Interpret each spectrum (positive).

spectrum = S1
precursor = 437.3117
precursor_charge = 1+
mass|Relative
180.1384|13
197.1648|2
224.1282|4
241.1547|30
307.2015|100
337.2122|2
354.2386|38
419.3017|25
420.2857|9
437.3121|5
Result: Ion formula C23H41N4O4+; adduct and structure open. Class: Carboxylic acids and derivatives. RT = 42.3 min.
Peak formulas, by exact mass: m/z 180.1384 C11H18NO+ | m/z 241.1547 C12H21N2O3+ | m/z 307.2015 C17H27N2O3+ | m/z 354.2386 C18H32N3O4+ loss of C5H9N | m/z 419.3017 C23H39N4O3+ loss of H2O | m/z 420.2857 C23H38N3O4+ loss of NH3 | m/z 437.3121 C23H41N4O4+ (precursor)

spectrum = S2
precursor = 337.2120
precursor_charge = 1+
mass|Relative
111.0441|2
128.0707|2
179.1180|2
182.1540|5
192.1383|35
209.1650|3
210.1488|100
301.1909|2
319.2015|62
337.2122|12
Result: Ion formula C18H29N2O4+; adduct and structure open. RT = 39.8 min.
Peak formulas, by exact mass: m/z 182.1540 C11H20NO+ | m/z 192.1383 C12H18NO+ | m/z 210.1488 C12H20NO2+ | m/z 319.2015 C18H27N2O3+ loss of H2O | m/z 337.2122 C18H29N2O4+ (precursor)

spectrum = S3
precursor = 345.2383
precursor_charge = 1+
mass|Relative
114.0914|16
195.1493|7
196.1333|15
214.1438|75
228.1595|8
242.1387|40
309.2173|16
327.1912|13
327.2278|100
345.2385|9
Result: Ion C17H33N2O5+, likely [M+H]+ of C17H32N2O5; structure open. RT = 39.9 min.
Peak formulas, by exact mass: m/z 114.0914 C6H12NO+ | m/z 195.1493 C11H19N2O+ | m/z 196.1333 C11H18NO2+ | m/z 214.1438 C11H20NO3+ | m/z 228.1595 C12H22NO3+ | m/z 242.1387 C12H20NO4+ | m/z 309.2173 C17H29N2O3+ loss of 2 H2O | m/z 327.2278 C17H31N2O4+ loss of H2O | m/z 345.2385 C17H33N2O5+ (precursor)

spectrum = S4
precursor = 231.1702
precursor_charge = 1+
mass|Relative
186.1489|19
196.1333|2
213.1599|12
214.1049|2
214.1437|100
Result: Ion formula C11H23N2O3+; adduct and structure open. RT = 39.5 min.
Peak formulas, by exact mass: m/z 186.1489 C10H20NO2+ loss of CH3NO | m/z 213.1599 C11H21N2O2+ loss of H2O | m/z 214.1437 C11H20NO3+ loss of NH3

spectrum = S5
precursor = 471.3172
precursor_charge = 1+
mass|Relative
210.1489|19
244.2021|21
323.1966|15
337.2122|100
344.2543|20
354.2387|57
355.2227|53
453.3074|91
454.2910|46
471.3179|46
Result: Ion C23H43N4O6+, likely [M+H]+ of C23H42N4O6; structure open. Class: Carboxylic acids and derivatives. RT = 42.2 min.
Peak formulas, by exact mass: m/z 210.1489 C12H20NO2+ | m/z 244.2021 C12H26N3O2+ | m/z 323.1966 C17H27N2O4+ | m/z 337.2122 C18H29N2O4+ | m/z 344.2543 C17H34N3O4+ | m/z 354.2387 C18H32N3O4+ | m/z 355.2227 C18H31N2O5+ | m/z 453.3074 C23H41N4O5+ loss of H2O | m/z 454.2910 C23H40N3O6+ loss of NH3 | m/z 471.3179 C23H43N4O6+ (precursor)

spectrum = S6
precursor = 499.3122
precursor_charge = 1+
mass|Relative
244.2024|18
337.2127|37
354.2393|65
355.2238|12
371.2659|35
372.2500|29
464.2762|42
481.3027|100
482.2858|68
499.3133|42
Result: Ion C24H43N4O7+, likely [M+H]+ of C24H42N4O7; structure open. RT = 40.2 min.
Peak formulas, by exact mass: m/z 244.2024 C12H26N3O2+ | m/z 337.2127 C18H29N2O4+ | m/z 354.2393 C18H32N3O4+ | m/z 355.2238 C18H31N2O5+ | m/z 371.2659 C18H35N4O4+ | m/z 372.2500 C18H34N3O5+ | m/z 464.2762 C24H38N3O6+ loss of H2O + NH3 | m/z 481.3027 C24H41N4O6+ loss of H2O | m/z 482.2858 C24H40N3O7+ loss of NH3 | m/z 499.3133 C24H43N4O7+ (precursor)

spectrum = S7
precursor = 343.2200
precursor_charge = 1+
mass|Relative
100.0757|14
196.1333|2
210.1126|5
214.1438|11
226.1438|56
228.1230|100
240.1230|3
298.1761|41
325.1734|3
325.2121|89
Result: Ion C17H31N2O5+, likely [M+H]+ of C17H30N2O5; structure open. RT = 39.5 min.
Peak formulas, by exact mass: m/z 100.0757 C5H10NO+ | m/z 210.1126 C11H16NO3+ | m/z 214.1438 C11H20NO3+ | m/z 226.1438 C12H20NO3+ | m/z 228.1230 C11H18NO4+ | m/z 298.1761 C16H26O5+• | m/z 325.2121 C17H29N2O4+ loss of H2O

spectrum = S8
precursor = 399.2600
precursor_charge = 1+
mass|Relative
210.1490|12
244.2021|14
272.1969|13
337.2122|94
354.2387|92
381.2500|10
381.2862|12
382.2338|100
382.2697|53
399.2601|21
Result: Ion C19H35N4O5+, likely [M+H]+ of C19H34N4O5; structure open. Class: Carboxylic acids and derivatives. RT = 39.6 min.
Peak formulas, by exact mass: m/z 210.1490 C12H20NO2+ | m/z 244.2021 C12H26N3O2+ | m/z 272.1969 C13H26N3O3+ | m/z 337.2122 C18H29N2O4+ loss of CH6N2O | m/z 354.2387 C18H32N3O4+ loss of CH3NO | m/z 381.2500 C19H33N4O4+ loss of H2O | m/z 382.2338 C19H32N3O5+ loss of NH3 | m/z 399.2601 C19H35N4O5+ (precursor)

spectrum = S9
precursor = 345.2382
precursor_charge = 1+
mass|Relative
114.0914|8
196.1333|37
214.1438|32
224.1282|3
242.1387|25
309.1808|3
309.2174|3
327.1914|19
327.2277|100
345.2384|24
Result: Ion C17H33N2O5+, likely [M+H]+ of C17H32N2O5; structure open. RT = 39.3 min.
Peak formulas, by exact mass: m/z 114.0914 C6H12NO+ | m/z 196.1333 C11H18NO2+ | m/z 214.1438 C11H20NO3+ | m/z 242.1387 C12H20NO4+ | m/z 327.2277 C17H31N2O4+ loss of H2O | m/z 345.2384 C17H33N2O5+ (precursor)

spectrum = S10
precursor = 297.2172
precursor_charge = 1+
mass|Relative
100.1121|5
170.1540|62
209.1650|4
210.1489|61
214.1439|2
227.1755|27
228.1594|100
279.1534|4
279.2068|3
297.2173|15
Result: Ion C16H29N2O3+, likely [M+H]+ of C16H28N2O3; structure open. RT = 41.5 min.
Peak formulas, by exact mass: m/z 100.1121 C6H14N+ | m/z 170.1540 C10H20NO+ | m/z 209.1650 C12H21N2O+ loss of C4H8O2 | m/z 210.1489 C12H20NO2+ loss of C4H9NO | m/z 227.1755 C12H23N2O2+ loss of C4H6O | m/z 228.1594 C12H22NO3+ loss of C4H7N | m/z 297.2173 C16H29N2O3+ (precursor)

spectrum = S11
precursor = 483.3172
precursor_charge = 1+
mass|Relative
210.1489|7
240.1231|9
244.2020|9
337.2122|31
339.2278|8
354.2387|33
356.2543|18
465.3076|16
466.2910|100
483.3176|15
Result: Ion C24H43N4O6+, likely [M+H]+ of C24H42N4O6; structure open. Class: Carboxylic acids and derivatives. RT = 41.6 min.
Peak formulas, by exact mass: m/z 210.1489 C12H20NO2+ | m/z 240.1231 C12H18NO4+ | m/z 244.2020 C12H26N3O2+ | m/z 337.2122 C18H29N2O4+ | m/z 339.2278 C18H31N2O4+ | m/z 354.2387 C18H32N3O4+ | m/z 356.2543 C18H34N3O4+ | m/z 465.3076 C24H41N4O5+ loss of H2O | m/z 466.2910 C24H40N3O6+ loss of NH3 | m/z 483.3176 C24H43N4O6+ (precursor)

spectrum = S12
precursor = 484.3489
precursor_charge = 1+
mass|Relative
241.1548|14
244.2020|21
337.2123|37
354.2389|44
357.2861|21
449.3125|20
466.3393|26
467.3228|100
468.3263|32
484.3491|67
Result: Ion C24H46N5O5+, likely [M+H]+ of C24H45N5O5; structure open. RT = 39.9 min.
Peak formulas, by exact mass: m/z 241.1548 C12H21N2O3+ | m/z 244.2020 C12H26N3O2+ | m/z 337.2123 C18H29N2O4+ | m/z 354.2389 C18H32N3O4+ | m/z 357.2861 C18H37N4O3+ | m/z 449.3125 C24H41N4O4+ loss of H2O + NH3 | m/z 466.3393 C24H44N5O4+ loss of H2O | m/z 467.3228 C24H43N4O5+ loss of NH3 | m/z 484.3491 C24H46N5O5+ (precursor)

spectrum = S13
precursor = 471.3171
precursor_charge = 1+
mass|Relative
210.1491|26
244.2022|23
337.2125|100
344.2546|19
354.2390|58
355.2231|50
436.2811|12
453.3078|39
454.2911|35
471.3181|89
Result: Ion C23H43N4O6+, likely [M+H]+ of C23H42N4O6; structure open. Class: Carboxylic acids and derivatives. RT = 41.7 min.
Peak formulas, by exact mass: m/z 210.1491 C12H20NO2+ | m/z 244.2022 C12H26N3O2+ | m/z 337.2125 C18H29N2O4+ | m/z 344.2546 C17H34N3O4+ | m/z 354.2390 C18H32N3O4+ | m/z 355.2231 C18H31N2O5+ | m/z 436.2811 C23H38N3O5+ loss of H2O + NH3 | m/z 453.3078 C23H41N4O5+ loss of H2O | m/z 454.2911 C23H40N3O6+ loss of NH3 | m/z 471.3181 C23H43N4O6+ (precursor)

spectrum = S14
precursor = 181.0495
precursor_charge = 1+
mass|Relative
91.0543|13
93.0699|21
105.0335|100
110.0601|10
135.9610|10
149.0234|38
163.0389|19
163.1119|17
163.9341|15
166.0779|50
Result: Ion formula C9H9O4+; adduct and structure open. Another ion of the same compound would help confirm this. RT = 42.9 min.
Peak formulas, by exact mass: m/z 91.0543 C7H7+ loss of C2H2O4 | m/z 93.0699 C7H9+ loss of C2O4 | m/z 105.0335 C7H5O+ loss of C2H4O3 | m/z 149.0234 C8H5O3+ loss of CH4O | m/z 163.0389 C9H7O3+ loss of H2O

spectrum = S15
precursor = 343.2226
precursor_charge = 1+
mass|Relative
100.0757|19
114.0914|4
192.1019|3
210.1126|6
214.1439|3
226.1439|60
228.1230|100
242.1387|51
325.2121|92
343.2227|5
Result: Ion C17H31N2O5+, likely [M+H]+ of C17H30N2O5; structure open. RT = 40.0 min.
Peak formulas, by exact mass: m/z 100.0757 C5H10NO+ | m/z 210.1126 C11H16NO3+ | m/z 226.1439 C12H20NO3+ | m/z 228.1230 C11H18NO4+ | m/z 242.1387 C12H20NO4+ | m/z 325.2121 C17H29N2O4+ loss of H2O | m/z 343.2227 C17H31N2O5+ (precursor)

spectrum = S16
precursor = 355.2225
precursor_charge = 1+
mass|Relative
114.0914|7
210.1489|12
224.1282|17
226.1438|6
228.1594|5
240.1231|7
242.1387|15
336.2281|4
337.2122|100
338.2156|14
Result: Ion formula probably C18H31N2O5+. RT = 39.3 min.
Peak formulas, by exact mass: m/z 114.0914 C6H12NO+ | m/z 210.1489 C12H20NO2+ | m/z 224.1282 C12H18NO3+ | m/z 226.1438 C12H20NO3+ | m/z 228.1594 C12H22NO3+ | m/z 240.1231 C12H18NO4+ | m/z 242.1387 C12H20NO4+ | m/z 337.2122 C18H29N2O4+ loss of H2O

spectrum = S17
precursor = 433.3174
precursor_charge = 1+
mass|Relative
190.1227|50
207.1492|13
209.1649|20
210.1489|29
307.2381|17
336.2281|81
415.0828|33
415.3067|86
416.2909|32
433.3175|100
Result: Ion C24H41N4O3+, likely [M+H]+ of C24H40N4O3; structure open. RT = 40.7 min.
Peak formulas, by exact mass: m/z 190.1227 C12H16NO+ | m/z 207.1492 C12H19N2O+ | m/z 209.1649 C12H21N2O+ | m/z 210.1489 C12H20NO2+ | m/z 307.2381 C18H31N2O2+ | m/z 336.2281 C18H30N3O3+ loss of C6H11N | m/z 415.3067 C24H39N4O2+ loss of H2O | m/z 416.2909 C24H38N3O3+ loss of NH3 | m/z 433.3175 C24H41N4O3+ (precursor)

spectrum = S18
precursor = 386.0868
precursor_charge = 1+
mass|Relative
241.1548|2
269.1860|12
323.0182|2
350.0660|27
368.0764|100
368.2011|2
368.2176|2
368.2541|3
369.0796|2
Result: Ion formula probably C19H16NO8+. RT = 41.1 min.
Peak formulas, by exact mass: m/z 350.0660 C19H12NO6+ loss of 2 H2O | m/z 368.0764 C19H14NO7+ loss of H2O

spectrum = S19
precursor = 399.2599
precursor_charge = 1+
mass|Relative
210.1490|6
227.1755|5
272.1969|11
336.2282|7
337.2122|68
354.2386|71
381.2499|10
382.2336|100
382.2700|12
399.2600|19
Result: Ion C19H35N4O5+, likely [M+H]+ of C19H34N4O5; structure open. Class: Carboxylic acids and derivatives. RT = 40.2 min.
Peak formulas, by exact mass: m/z 210.1490 C12H20NO2+ | m/z 227.1755 C12H23N2O2+ | m/z 272.1969 C13H26N3O3+ | m/z 336.2282 C18H30N3O3+ loss of CH5NO2 | m/z 337.2122 C18H29N2O4+ loss of CH6N2O | m/z 354.2386 C18H32N3O4+ loss of CH3NO | m/z 381.2499 C19H33N4O4+ loss of H2O | m/z 382.2336 C19H32N3O5+ loss of NH3 | m/z 399.2600 C19H35N4O5+ (precursor)

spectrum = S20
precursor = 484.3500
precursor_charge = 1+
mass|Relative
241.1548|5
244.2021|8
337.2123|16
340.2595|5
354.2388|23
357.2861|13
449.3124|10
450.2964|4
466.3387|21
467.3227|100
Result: Ion C24H46N5O5+, likely [M+H]+ of C24H45N5O5; structure open. RT = 40.4 min.
Peak formulas, by exact mass: m/z 241.1548 C12H21N2O3+ | m/z 244.2021 C12H26N3O2+ | m/z 337.2123 C18H29N2O4+ | m/z 340.2595 C18H34N3O3+ | m/z 354.2388 C18H32N3O4+ | m/z 357.2861 C18H37N4O3+ | m/z 449.3124 C24H41N4O4+ loss of H2O + NH3 | m/z 466.3387 C24H44N5O4+ loss of H2O | m/z 467.3227 C24H43N4O5+ loss of NH3

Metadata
Source given for the study: environmental samples
Acquired on: LTQ Orbitrap Velos Pro
Time: day 0
Treatment: DBNPA biocide
Setting: Laurel stream
Health: hydraulic fracturing impacted
Material: stream water
Microcosm type: abiotic
Project: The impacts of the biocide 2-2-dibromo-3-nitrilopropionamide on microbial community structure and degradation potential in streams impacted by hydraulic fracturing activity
